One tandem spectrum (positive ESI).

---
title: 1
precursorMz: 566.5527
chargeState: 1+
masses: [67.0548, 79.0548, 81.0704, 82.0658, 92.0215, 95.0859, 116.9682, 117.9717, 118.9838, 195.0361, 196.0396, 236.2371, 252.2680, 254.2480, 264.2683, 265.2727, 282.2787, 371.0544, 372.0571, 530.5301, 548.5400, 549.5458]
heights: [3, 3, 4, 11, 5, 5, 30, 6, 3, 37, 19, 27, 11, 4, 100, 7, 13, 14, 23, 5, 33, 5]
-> ceramide; Cer 18:1;O2/18:0; C36H71NO3; [M+H]+. tR 15.6 min.
Fragment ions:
- 82.0658 C5H8N+
- 95.0859 C7H11+
- 236.2371 C16H30N+
- 254.2480 C16H32NO+
- 530.5301 C36H68NO+ (2 H2O lost)
- 548.5400 C36H70NO2+ (H2O lost)

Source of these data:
MS platform: Q-Exactive MS
Study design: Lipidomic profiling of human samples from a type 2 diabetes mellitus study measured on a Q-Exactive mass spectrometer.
Run type: pooled QC
Study: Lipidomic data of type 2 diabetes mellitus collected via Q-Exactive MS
Keywords: metabolomics
